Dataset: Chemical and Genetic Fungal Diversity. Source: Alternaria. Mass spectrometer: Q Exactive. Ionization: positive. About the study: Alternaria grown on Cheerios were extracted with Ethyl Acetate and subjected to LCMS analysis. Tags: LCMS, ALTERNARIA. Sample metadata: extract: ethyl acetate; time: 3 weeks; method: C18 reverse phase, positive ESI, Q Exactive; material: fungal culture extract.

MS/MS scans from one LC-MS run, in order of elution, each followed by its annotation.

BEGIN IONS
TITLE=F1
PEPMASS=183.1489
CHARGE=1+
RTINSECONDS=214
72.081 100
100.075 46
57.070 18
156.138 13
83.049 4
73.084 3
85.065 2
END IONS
Composition C10H19N2O+; not identified further. (p = 1.00).
Fragment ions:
- m/z 57.070 C4H9+
- m/z 72.081 C4H10N+
- m/z 83.049 C5H7O+
- m/z 100.075 C5H10NO+ loss of C5H9N
- m/z 156.138 C9H18NO+ loss of HCN

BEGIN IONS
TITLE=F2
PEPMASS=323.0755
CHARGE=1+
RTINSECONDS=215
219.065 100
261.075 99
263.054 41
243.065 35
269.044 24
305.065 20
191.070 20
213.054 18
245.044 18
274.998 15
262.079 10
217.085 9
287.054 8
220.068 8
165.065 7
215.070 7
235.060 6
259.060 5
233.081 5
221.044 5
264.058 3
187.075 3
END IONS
Likely formula C15H14O8 ([M+H]+, ion C15H15O8+). (p = 0.99).
Ranked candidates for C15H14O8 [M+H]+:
- COc1cc(O)c(C(=O)O)c(C2=CC(=O)OC2(C)CC(=O)O)c1 (32%)
- COc1cc(O)c2c(c1)C1(CC(=O)O)OC(=O)CC1(C)OC2=O (8%)
- COc1cc(O)c2c(c1)C(=CC(=O)O)C(C)(CC(=O)O)OC2=O (6%)
- something else (54%)
Fragment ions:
- m/z 191.070 C11H11O3+
- m/z 213.054 C13H9O3+
- m/z 215.070 C13H11O3+
- m/z 217.085 C13H13O3+
- m/z 219.065 C12H11O4+
- m/z 221.044 C11H9O5+
- m/z 233.081 C13H13O4+ loss of C2H2O4
- m/z 235.060 C12H11O5+ loss of C3H4O3
- m/z 243.065 C14H11O4+ loss of CH4O4
- m/z 245.044 C13H9O5+ loss of C2H6O3
- m/z 259.060 C14H11O5+ loss of CH2O2 + H2O
- m/z 261.075 C14H13O5+ loss of CH2O3
- m/z 263.054 C13H11O6+ loss of C2H4O2
- m/z 269.044 C15H9O5+ loss of 3 H2O
- m/z 287.054 C15H11O6+ loss of 2 H2O
- m/z 305.065 C15H13O7+ loss of H2O

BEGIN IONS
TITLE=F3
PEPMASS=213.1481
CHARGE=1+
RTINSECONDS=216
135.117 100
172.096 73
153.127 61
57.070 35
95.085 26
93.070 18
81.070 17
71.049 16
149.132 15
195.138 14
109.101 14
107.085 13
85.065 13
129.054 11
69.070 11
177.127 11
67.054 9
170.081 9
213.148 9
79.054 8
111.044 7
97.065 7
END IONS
Composition C12H21O3+; not identified further. (p = 1.00).
Fragment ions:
- m/z 57.070 C4H9+
- m/z 67.054 C5H7+
- m/z 69.070 C5H9+
- m/z 71.049 C4H7O+
- m/z 79.054 C6H7+
- m/z 81.070 C6H9+
- m/z 85.065 C5H9O+
- m/z 93.070 C7H9+
- m/z 95.085 C7H11+
- m/z 97.065 C6H9O+
- m/z 107.085 C8H11+
- m/z 109.101 C8H13+
- m/z 111.044 C6H7O2+
- m/z 129.054 C6H9O3+ loss of C6H12
- m/z 135.117 C10H15+ loss of C2H6O3
- m/z 149.132 C11H17+ loss of CH2O2 + H2O
- m/z 153.127 C10H17O+ loss of C2H4O2
- m/z 177.127 C12H17O+ loss of 2 H2O
- m/z 195.138 C12H19O2+ loss of H2O
- m/z 213.148 C12H21O3+ (precursor)

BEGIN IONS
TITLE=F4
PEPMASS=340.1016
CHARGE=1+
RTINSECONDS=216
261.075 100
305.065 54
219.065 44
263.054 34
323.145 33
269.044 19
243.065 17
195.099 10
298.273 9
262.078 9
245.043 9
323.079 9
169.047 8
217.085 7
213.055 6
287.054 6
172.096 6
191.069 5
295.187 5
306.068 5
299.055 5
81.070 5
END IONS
Likely formula C15H14O8 ([M+NH4]+, ion C15H18NO8+). (p = 0.96).
Ranked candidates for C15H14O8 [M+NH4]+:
- COc1cc(O)c(C(=O)O)c(C2=CC(=O)OC2(C)CC(=O)O)c1 (30%)
- COc1cc(O)c2c(c1)C1(CC(=O)O)OC(=O)CC1(C)OC2=O (16%)
- COc1cc(O)c2c(c1)C(=CC(=O)O)C(C)(CC(=O)O)OC2=O (14%)
- COc1cc(O)c2c(c1)C1(CC(=O)OC1(C)CC(=O)O)OC2=O (6%)
- something else (34%)
Fragment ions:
- m/z 81.070 C6H9+
- m/z 172.096 C8H14NO3+
- m/z 191.069 C11H11O3+
- m/z 213.055 C13H9O3+
- m/z 217.085 C13H13O3+
- m/z 219.065 C12H11O4+
- m/z 243.065 C14H11O4+ loss of CH7NO4
- m/z 245.043 C13H9O5+ loss of C2H9NO3
- m/z 261.075 C14H13O5+ loss of CH5NO3
- m/z 263.054 C13H11O6+ loss of C2H7NO2
- m/z 269.044 C15H9O5+ loss of H9NO3
- m/z 287.054 C15H11O6+ loss of 2 H2O + NH3
- m/z 305.065 C15H13O7+ loss of H2O + NH3

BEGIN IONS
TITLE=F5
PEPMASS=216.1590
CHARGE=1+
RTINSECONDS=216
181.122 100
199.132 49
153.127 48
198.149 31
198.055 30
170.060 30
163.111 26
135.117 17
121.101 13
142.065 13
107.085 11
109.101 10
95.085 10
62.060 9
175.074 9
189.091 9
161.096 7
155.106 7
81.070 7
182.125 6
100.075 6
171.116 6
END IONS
Composition C11H22NO3+; not identified further. (p = 1.00).
Fragment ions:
- m/z 81.070 C6H9+
- m/z 95.085 C7H11+
- m/z 107.085 C8H11+
- m/z 109.101 C8H13+
- m/z 135.117 C10H15+ loss of CH7NO3
- m/z 153.127 C10H17O+ loss of CH5NO2
- m/z 155.106 C9H15O2+ loss of C2H7NO
- m/z 163.111 C11H15O+ loss of 2 H2O + NH3
- m/z 181.122 C11H17O2+ loss of H2O + NH3
- m/z 198.149 C11H20NO2+ loss of H2O
- m/z 199.132 C11H19O3+ loss of NH3

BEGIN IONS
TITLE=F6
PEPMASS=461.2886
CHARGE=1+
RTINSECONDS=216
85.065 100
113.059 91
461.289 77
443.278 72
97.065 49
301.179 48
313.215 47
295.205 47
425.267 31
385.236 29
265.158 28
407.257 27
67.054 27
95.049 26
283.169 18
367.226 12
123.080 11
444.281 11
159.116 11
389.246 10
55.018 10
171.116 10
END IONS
Composition C27H41O6+; not identified further. (p = 1.00).
Fragment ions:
- m/z 55.018 C3H3O+
- m/z 67.054 C5H7+
- m/z 85.065 C5H9O+
- m/z 95.049 C6H7O+
- m/z 97.065 C6H9O+
- m/z 113.059 C6H9O2+
- m/z 123.080 C8H11O+
- m/z 159.116 C12H15+
- m/z 171.116 C13H15+
- m/z 283.169 C19H23O2+
- m/z 295.205 C21H27O+
- m/z 301.179 C19H25O3+
- m/z 313.215 C21H29O2+
- m/z 367.226 C24H31O3+ loss of C3H10O3
- m/z 385.236 C24H33O4+ loss of C3H8O2
- m/z 389.246 C27H33O2+ loss of H8O4
- m/z 407.257 C27H35O3+ loss of 3 H2O
- m/z 425.267 C27H37O4+ loss of 2 H2O
- m/z 443.278 C27H39O5+ loss of H2O
- m/z 461.289 C27H41O6+ (precursor)

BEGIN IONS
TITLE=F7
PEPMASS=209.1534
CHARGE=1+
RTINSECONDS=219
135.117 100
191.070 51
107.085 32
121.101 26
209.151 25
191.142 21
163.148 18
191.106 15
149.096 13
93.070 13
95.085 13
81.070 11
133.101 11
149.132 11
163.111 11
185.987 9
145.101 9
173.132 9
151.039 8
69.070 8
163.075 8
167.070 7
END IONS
Composition C13H21O2+; not identified further. (p = 1.00).
Fragment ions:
- m/z 69.070 C5H9+
- m/z 81.070 C6H9+
- m/z 93.070 C7H9+
- m/z 95.085 C7H11+
- m/z 107.085 C8H11+
- m/z 133.101 C10H13+ loss of C3H8O2
- m/z 135.117 C10H15+ loss of C3H6O2
- m/z 145.101 C11H13+ loss of C2H8O2
- m/z 149.096 C10H13O+ loss of C3H8O
- m/z 149.132 C11H17+ loss of C2H4O2
- m/z 163.111 C11H15O+ loss of C2H6O
- m/z 163.148 C12H19+ loss of CH2O2
- m/z 173.132 C13H17+ loss of 2 H2O
- m/z 191.142 C13H19O+ loss of H2O
- m/z 209.151 C13H21O2+ (precursor)

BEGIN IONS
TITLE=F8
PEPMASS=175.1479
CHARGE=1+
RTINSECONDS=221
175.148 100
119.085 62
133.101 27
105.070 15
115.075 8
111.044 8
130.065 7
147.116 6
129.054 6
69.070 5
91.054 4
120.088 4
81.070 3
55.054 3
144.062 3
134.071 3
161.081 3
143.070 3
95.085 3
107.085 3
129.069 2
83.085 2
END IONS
Composition C13H19+; not identified further. (p = 1.00).
Fragment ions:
- m/z 55.054 C4H7+
- m/z 69.070 C5H9+
- m/z 81.070 C6H9+ loss of C7H10
- m/z 91.054 C7H7+ loss of C6H12
- m/z 95.085 C7H11+ loss of C6H8
- m/z 105.070 C8H9+ loss of C5H10
- m/z 107.085 C8H11+ loss of C5H8
- m/z 119.085 C9H11+ loss of C4H8
- m/z 133.101 C10H13+ loss of C3H6
- m/z 147.116 C11H15+ loss of C2H4
- m/z 175.148 C13H19+ (precursor)

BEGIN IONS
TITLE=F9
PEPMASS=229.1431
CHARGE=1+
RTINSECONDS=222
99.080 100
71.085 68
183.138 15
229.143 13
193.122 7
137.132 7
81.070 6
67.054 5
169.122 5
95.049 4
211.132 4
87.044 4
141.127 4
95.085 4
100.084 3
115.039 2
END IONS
Likely formula C12H20O4 ([M+H]+, ion C12H21O4+). (p = 0.84).
Fragment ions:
- m/z 67.054 C5H7+
- m/z 71.085 C5H11+
- m/z 81.070 C6H9+
- m/z 87.044 C4H7O2+
- m/z 95.049 C6H7O+
- m/z 99.080 C6H11O+
- m/z 137.132 C10H17+ loss of C2H4O4
- m/z 169.122 C10H17O2+ loss of C2H4O2
- m/z 183.138 C11H19O2+ loss of CH2O2
- m/z 193.122 C12H17O2+ loss of 2 H2O
- m/z 211.132 C12H19O3+ loss of H2O
- m/z 229.143 C12H21O4+ (precursor)

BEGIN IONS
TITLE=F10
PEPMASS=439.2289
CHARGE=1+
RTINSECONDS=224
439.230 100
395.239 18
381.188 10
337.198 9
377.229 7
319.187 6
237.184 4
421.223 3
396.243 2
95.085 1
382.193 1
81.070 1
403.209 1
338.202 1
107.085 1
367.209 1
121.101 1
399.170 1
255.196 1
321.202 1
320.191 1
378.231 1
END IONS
Likely formula C21H36O8 ([M+Na]+, ion C21H36NaO8+). (p = 0.95).
Fragment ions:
- m/z 81.070 C6H9+
- m/z 95.085 C7H11+
- m/z 107.085 C8H11+
- m/z 237.184 C15H25O2+
- m/z 255.196 C15H27O3+
- m/z 319.187 C17H28NaO4+
- m/z 321.202 C17H30NaO4+
- m/z 337.198 C17H30NaO5+
- m/z 377.229 C20H34NaO5+ loss of CH2O3
- m/z 381.188 C18H30NaO7+ loss of C3H6O
- m/z 395.239 C20H36NaO6+ loss of CO2
- m/z 439.230 C21H36NaO8+ (precursor)

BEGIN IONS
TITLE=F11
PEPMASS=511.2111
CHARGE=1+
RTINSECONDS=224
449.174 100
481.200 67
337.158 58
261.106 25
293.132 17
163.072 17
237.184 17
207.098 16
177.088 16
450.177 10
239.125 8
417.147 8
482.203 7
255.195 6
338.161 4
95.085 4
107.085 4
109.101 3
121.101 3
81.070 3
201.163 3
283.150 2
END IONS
Not annotated.

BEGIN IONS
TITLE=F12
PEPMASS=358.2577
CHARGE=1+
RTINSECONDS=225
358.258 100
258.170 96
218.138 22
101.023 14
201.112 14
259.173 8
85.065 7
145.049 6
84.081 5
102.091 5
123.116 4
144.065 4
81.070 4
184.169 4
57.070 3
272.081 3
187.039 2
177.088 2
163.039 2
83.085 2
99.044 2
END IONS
Likely formula C19H35NO5 ([M+H]+, ion C19H36NO5+). (p = 0.98).
Ranked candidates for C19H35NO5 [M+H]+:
- CCCCOC(=O)CCC(=O)OCCN1C(C)(C)CC(O)CC1(C)C (in silico) (20%)
- CC(C)COC(=O)CCC(=O)OCCN1C(C)(C)CC(O)CC1(C)C (in silico) (3%)
- something else (77%)
Fragment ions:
- m/z 84.081 C5H10N+
- m/z 85.065 C5H9O+
- m/z 101.023 C4H5O3+
- m/z 102.091 C5H12NO+
- m/z 123.116 C9H15+
- m/z 144.065 C6H10NO3+
- m/z 145.049 C6H9O4+
- m/z 201.112 C10H17O4+
- m/z 218.138 C10H20NO4+
- m/z 258.170 C13H24NO4+
- m/z 358.258 C19H36NO5+ (precursor)

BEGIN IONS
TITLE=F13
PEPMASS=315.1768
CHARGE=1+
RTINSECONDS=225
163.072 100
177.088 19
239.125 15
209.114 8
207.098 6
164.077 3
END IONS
Composition C12H23N6O4+; not identified further. This ion alone may not settle the call. (p = 0.96).
Fragment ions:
- m/z 163.072 C6H7N6+
- m/z 209.114 C8H13N6O+
- m/z 239.125 C9H15N6O2+ loss of C3H8O2

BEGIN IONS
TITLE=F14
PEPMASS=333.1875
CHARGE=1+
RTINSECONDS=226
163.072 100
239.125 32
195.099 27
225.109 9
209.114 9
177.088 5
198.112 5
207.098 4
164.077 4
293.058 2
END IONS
Likely formula C12H24N6O5 ([M+H]+, ion C12H25N6O5+). (p = 0.95).
Ranked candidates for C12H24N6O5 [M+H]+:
- COCN(COC)c1nc(NCO)nc(N(COC)COC)n1 (47%)
- COCNc1nc(N(CO)COC)nc(N(COC)COC)n1 (30%)
- something else (23%)
Fragment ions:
- m/z 163.072 C6H7N6+
- m/z 177.088 C7H9N6+
- m/z 239.125 C9H15N6O2+ loss of C3H10O3

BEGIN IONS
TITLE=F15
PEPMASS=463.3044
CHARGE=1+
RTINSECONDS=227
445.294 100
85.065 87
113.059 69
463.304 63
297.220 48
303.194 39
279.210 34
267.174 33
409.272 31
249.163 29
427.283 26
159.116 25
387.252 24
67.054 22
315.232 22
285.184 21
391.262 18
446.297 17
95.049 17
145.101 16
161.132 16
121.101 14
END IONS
Composition C27H43O6+; not identified further. (p = 1.00).
Fragment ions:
- m/z 67.054 C5H7+
- m/z 85.065 C5H9O+
- m/z 95.049 C6H7O+
- m/z 113.059 C6H9O2+
- m/z 145.101 C11H13+
- m/z 159.116 C12H15+
- m/z 161.132 C12H17+
- m/z 249.163 C19H21+
- m/z 285.184 C19H25O2+
- m/z 297.220 C21H29O+
- m/z 303.194 C19H27O3+
- m/z 315.232 C21H31O2+
- m/z 387.252 C24H35O4+ loss of C3H8O2
- m/z 391.262 C27H35O2+ loss of H8O4
- m/z 409.272 C27H37O3+ loss of 3 H2O
- m/z 427.283 C27H39O4+ loss of 2 H2O
- m/z 445.294 C27H41O5+ loss of H2O
- m/z 463.304 C27H43O6+ (precursor)

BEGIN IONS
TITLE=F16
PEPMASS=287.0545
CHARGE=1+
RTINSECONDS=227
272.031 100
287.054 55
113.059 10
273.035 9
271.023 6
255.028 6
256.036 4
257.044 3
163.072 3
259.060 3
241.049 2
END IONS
Composition C15H11O6+; not identified further. (p = 0.99).
Fragment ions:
- m/z 272.031 C14H8O6+•
- m/z 287.054 C15H11O6+ (precursor)

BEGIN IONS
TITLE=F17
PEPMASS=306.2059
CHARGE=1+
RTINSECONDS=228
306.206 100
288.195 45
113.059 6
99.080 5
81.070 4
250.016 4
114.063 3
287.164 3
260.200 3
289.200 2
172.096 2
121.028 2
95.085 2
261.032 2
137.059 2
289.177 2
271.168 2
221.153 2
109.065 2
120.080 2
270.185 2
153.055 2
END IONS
Composition C18H28NO3+; not identified further. (p = 1.00).
Fragment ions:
- m/z 81.070 C6H9+
- m/z 95.085 C7H11+
- m/z 99.080 C6H11O+
- m/z 109.065 C7H9O+
- m/z 113.059 C6H9O2+
- m/z 120.080 C8H10N+
- m/z 121.028 C7H5O2+
- m/z 137.059 C8H9O2+
- m/z 172.096 C8H14NO3+
- m/z 221.153 C14H21O2+ loss of C4H7NO
- m/z 260.200 C17H26NO+ loss of CH2O2
- m/z 271.168 C18H23O2+ loss of H2O + NH3
- m/z 288.195 C18H26NO2+ loss of H2O
- m/z 306.206 C18H28NO3+ (precursor)

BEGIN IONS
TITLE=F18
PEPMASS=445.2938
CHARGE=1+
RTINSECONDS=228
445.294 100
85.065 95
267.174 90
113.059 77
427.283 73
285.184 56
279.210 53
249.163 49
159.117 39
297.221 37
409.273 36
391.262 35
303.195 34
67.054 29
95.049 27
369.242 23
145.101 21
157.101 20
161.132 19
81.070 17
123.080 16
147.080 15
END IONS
Composition C27H41O5+; not identified further. Class: Steroids and steroid derivatives. (p = 1.00) Possibly an in-source product of F15.
Fragment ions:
- m/z 67.054 C5H7+
- m/z 81.070 C6H9+
- m/z 85.065 C5H9O+
- m/z 95.049 C6H7O+
- m/z 113.059 C6H9O2+
- m/z 123.080 C8H11O+
- m/z 145.101 C11H13+
- m/z 147.080 C10H11O+
- m/z 157.101 C12H13+
- m/z 159.117 C12H15+
- m/z 161.132 C12H17+
- m/z 267.174 C19H23O+
- m/z 279.210 C21H27+
- m/z 285.184 C19H25O2+
- m/z 297.221 C21H29O+
- m/z 303.195 C19H27O3+
- m/z 369.242 C24H33O3+ loss of C3H8O2
- m/z 391.262 C27H35O2+ loss of 3 H2O
- m/z 409.273 C27H37O3+ loss of 2 H2O
- m/z 427.283 C27H39O4+ loss of H2O
- m/z 445.294 C27H41O5+ (precursor)

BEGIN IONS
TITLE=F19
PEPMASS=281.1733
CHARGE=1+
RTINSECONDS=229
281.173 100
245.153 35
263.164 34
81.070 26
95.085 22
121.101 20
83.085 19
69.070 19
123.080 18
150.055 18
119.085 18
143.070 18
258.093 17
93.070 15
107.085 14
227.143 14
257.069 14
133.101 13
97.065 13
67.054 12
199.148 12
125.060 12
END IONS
Composition C16H25O4+; not identified further. (p = 1.00).
Fragment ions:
- m/z 67.054 C5H7+
- m/z 69.070 C5H9+
- m/z 81.070 C6H9+
- m/z 83.085 C6H11+
- m/z 93.070 C7H9+
- m/z 95.085 C7H11+
- m/z 97.065 C6H9O+
- m/z 107.085 C8H11+
- m/z 119.085 C9H11+
- m/z 123.080 C8H11O+
- m/z 125.060 C7H9O2+
- m/z 133.101 C10H13+
- m/z 143.070 C7H11O3+
- m/z 199.148 C15H19+ loss of CH6O4
- m/z 227.143 C16H19O+ loss of 3 H2O
- m/z 245.153 C16H21O2+ loss of 2 H2O
- m/z 263.164 C16H23O3+ loss of H2O
- m/z 281.173 C16H25O4+ (precursor)

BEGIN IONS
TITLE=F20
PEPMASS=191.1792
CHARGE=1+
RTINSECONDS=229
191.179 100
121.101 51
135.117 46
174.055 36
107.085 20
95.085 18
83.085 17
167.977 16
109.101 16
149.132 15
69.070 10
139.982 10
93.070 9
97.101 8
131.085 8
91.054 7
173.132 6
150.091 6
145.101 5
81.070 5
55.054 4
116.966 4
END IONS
Composition C14H23+; not identified further. (p = 1.00).
Fragment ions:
- m/z 55.054 C4H7+
- m/z 69.070 C5H9+
- m/z 81.070 C6H9+
- m/z 83.085 C6H11+
- m/z 91.054 C7H7+
- m/z 93.070 C7H9+ loss of C7H14
- m/z 95.085 C7H11+ loss of C7H12
- m/z 97.101 C7H13+ loss of C7H10
- m/z 107.085 C8H11+ loss of C6H12
- m/z 109.101 C8H13+ loss of C6H10
- m/z 135.117 C10H15+ loss of C4H8
- m/z 149.132 C11H17+ loss of C3H6
- m/z 191.179 C14H23+ (precursor)

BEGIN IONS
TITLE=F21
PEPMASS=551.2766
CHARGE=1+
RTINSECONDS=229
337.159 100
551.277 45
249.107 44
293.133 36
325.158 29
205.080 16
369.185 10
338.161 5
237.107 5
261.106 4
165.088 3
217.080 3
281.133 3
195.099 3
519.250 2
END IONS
Unknown.

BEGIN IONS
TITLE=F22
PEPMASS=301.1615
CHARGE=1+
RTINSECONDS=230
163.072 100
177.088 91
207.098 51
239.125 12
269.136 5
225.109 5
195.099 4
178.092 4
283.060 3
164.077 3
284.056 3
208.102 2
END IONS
Likely formula C11H20N6O4 ([M+H]+, ion C11H21N6O4+). (p = 0.91).
Ranked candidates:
- COCNc1nc(N(CO)COC)nc(N(CO)COC)n1 as [M+H-H2O]+ (18%)
- COCNc1nc(NC(C)=O)nc(N(COC)COC)n1 as [M+H]+ (7%)
- COCN(CO)c1nc(NCO)nc(N(COC)COC)n1 as [M+H-H2O]+ (6%)
- COCNc1nc(N(C)COC)nc(N(C=O)COC)n1 as [M+H]+ (4%)
- something else (65%)
Fragment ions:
- m/z 163.072 C6H7N6+
- m/z 207.098 C8H11N6O+ loss of C3H10O3
- m/z 225.109 C8H13N6O2+ loss of C3H8O2
- m/z 239.125 C9H15N6O2+ loss of C2H6O2
- m/z 269.136 C10H17N6O3+ loss of CH4O

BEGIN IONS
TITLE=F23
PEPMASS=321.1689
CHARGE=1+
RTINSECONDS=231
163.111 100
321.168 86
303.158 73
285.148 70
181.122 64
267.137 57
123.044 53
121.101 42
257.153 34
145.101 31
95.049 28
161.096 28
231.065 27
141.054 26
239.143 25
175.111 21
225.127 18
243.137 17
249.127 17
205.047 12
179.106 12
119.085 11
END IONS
Likely formula C18H24O5 ([M+H]+, ion C18H25O5+). (p = 0.97).
Ranked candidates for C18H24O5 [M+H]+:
- CC12CCC3C(CCC4(O)C(O)C(=O)C=CC34O)C1CCC2=O (4%)
- Tricycloalternarene L, CC(CCC(=O)O)C1=CCC2(C)OC3=C(CC12)C(=O)CCC3O (3%)
- Tricycloalternarene a, CC(CCC(=O)O)C1=CCC2(C)OC3=C(CC12)C(=O)C(O)CC3 (3%)
- something else (90%)
Fragment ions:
- m/z 95.049 C6H7O+
- m/z 119.085 C9H11+
- m/z 123.044 C7H7O2+
- m/z 141.054 C7H9O3+
- m/z 145.101 C11H13+
- m/z 161.096 C11H13O+
- m/z 163.111 C11H15O+
- m/z 175.111 C12H15O+
- m/z 179.106 C11H15O2+
- m/z 181.122 C11H17O2+
- m/z 225.127 C16H17O+ loss of C2H8O4
- m/z 239.143 C17H19O+ loss of CH6O4
- m/z 243.137 C16H19O2+ loss of C2H6O3
- m/z 249.127 C18H17O+ loss of H8O4
- m/z 257.153 C17H21O2+ loss of CH2O2 + H2O
- m/z 267.137 C18H19O2+ loss of 3 H2O
- m/z 285.148 C18H21O3+ loss of 2 H2O
- m/z 303.158 C18H23O4+ loss of H2O
- m/z 321.168 C18H25O5+ (precursor)

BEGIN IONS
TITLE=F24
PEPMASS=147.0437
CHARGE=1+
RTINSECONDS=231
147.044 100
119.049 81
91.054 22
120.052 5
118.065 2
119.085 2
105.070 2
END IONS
Composition C9H7O2+; not identified further. (p = 1.00).
Fragment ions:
- m/z 91.054 C7H7+ loss of C2O2
- m/z 119.049 C8H7O+ loss of CO
- m/z 147.044 C9H7O2+ (precursor)

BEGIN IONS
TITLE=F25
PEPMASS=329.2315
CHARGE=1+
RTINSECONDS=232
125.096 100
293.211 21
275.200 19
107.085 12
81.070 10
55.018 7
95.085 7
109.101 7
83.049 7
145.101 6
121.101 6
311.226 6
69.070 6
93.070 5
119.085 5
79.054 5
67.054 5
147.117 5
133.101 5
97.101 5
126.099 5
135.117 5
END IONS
Composition C18H33O5+; not identified further. (p = 1.00).
Fragment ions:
- m/z 55.018 C3H3O+
- m/z 67.054 C5H7+
- m/z 69.070 C5H9+
- m/z 79.054 C6H7+
- m/z 81.070 C6H9+
- m/z 83.049 C5H7O+
- m/z 93.070 C7H9+
- m/z 95.085 C7H11+
- m/z 97.101 C7H13+
- m/z 107.085 C8H11+
- m/z 109.101 C8H13+
- m/z 119.085 C9H11+
- m/z 125.096 C8H13O+
- m/z 133.101 C10H13+
- m/z 135.117 C10H15+
- m/z 145.101 C11H13+
- m/z 147.117 C11H15+
- m/z 275.200 C18H27O2+ loss of 3 H2O
- m/z 293.211 C18H29O3+ loss of 2 H2O
